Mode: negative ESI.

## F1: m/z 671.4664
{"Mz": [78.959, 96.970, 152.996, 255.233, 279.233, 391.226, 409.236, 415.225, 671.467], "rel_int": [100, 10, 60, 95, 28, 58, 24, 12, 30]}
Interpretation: Lipid: PA 16:0_18:2 (C37H69O8P, [M-H]-).
Annotated peaks: 671.467 = C37H68O8P- (precursor); 415.225 = C21H36O6P-; 409.236 = C19H38O7P-; 391.226 = C19H36O6P-; 279.233 = C18H31O2-; 255.233 = C16H31O2-; 152.996 = C3H6O5P-; 96.970 = H2O4P-; 78.959 = O3P-

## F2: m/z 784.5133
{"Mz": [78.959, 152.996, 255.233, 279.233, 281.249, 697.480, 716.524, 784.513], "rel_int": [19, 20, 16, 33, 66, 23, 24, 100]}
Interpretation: Fragments are those of a phosphatidylserine. Mass fits PS 18:1_18:2, C42H76NO10P, as [M-H]-. Chain lengths come from the fragments; sn-positions and double-bond positions are open.
Annotated peaks: 784.513 = C42H75NO10P- (precursor); 697.480 = C39H70O8P-; 281.249 = C18H33O2-; 279.233 = C18H31O2-; 255.233 = C16H31O2-; 152.996 = C3H6O5P-; 78.959 = O3P-

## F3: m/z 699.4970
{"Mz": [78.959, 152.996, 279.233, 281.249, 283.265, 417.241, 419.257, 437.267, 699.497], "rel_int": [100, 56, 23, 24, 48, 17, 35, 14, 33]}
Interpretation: Fragments are those of a phosphatidic acid. Mass fits PA 36:2, C39H73O8P, as [M-H]-.
Annotated peaks: 699.497 = C39H72O8P- (precursor); 437.267 = C21H42O7P-; 419.257 = C21H40O6P-; 417.241 = C21H38O6P-; 283.265 = C18H35O2-; 281.249 = C18H33O2-; 279.233 = C18H31O2-; 152.996 = C3H6O5P-; 78.959 = O3P-

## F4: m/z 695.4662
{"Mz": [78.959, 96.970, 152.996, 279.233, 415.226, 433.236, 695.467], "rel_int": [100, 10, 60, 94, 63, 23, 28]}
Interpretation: phosphatidic acid; PA 18:2_18:2; C39H69O8P; [M-H]-.
Annotated peaks: 695.467 = C39H68O8P- (precursor); 433.236 = C21H38O7P-; 415.226 = C21H36O6P-; 279.233 = C18H31O2-; 152.996 = C3H6O5P-; 96.970 = H2O4P-; 78.959 = O3P-

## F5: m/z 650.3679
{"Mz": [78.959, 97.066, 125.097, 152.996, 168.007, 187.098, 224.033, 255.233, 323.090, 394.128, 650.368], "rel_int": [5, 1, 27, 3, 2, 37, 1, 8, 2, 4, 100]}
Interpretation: Ion C31H57NO11P-, likely [M-H]- of C31H58NO11P; structure open. Likely class: Glycerophospholipids.
Structure candidates for C31H58NO11P [M-H]-, most likely first: CCCCCCCCCCCCCCCC(=O)OCC(COP(=O)(O)OCCNC=O)OC(=O)CCCCCCCC(=O)O (in silico) (0.19); not listed (0.81)
Annotated peaks: 650.368 = C31H57NO11P- (precursor); 394.128 = C15H25NO9P-; 323.090 = C12H20O8P-; 255.233 = C16H31O2-; 187.098 = C9H15O4-; 168.007 = C3H7NO5P-; 152.996 = C3H6O5P-; 125.097 = C8H13O-; 78.959 = O3P-

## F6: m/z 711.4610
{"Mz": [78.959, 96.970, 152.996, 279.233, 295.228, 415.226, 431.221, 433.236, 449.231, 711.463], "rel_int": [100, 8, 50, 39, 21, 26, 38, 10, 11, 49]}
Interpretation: Composition C39H68O9P-; not identified further. Likely class: Glycerophospholipids.
Annotated peaks: 711.463 = C39H68O9P- (precursor); 449.231 = C21H38O8P-; 433.236 = C21H38O7P-; 431.221 = C21H36O7P-; 415.226 = C21H36O6P-; 295.228 = C18H31O3-; 279.233 = C18H31O2-; 152.996 = C3H6O5P-; 96.970 = H2O4P-; 78.959 = O3P-

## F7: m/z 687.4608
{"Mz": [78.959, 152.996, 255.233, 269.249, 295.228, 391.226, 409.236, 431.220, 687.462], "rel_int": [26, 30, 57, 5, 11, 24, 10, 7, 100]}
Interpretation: [M-H]- of PA 34:2;O, C37H69O9P.
Annotated peaks: 687.462 = C37H68O9P- (precursor); 431.220 = C21H36O7P-; 409.236 = C19H38O7P-; 391.226 = C19H36O6P-; 295.228 = C18H31O3-; 269.249 = C17H33O2-; 255.233 = C16H31O2-; 152.996 = C3H6O5P-; 78.959 = O3P-

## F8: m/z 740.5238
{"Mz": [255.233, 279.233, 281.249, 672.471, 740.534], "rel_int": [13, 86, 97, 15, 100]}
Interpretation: Ion C41H75NO8P-, likely [M-H]- of C41H76NO8P; structure open. Likely class: Glycerophospholipids.
Annotated peaks: 281.249 = C18H33O2-; 279.233 = C18H31O2-; 255.233 = C16H31O2-
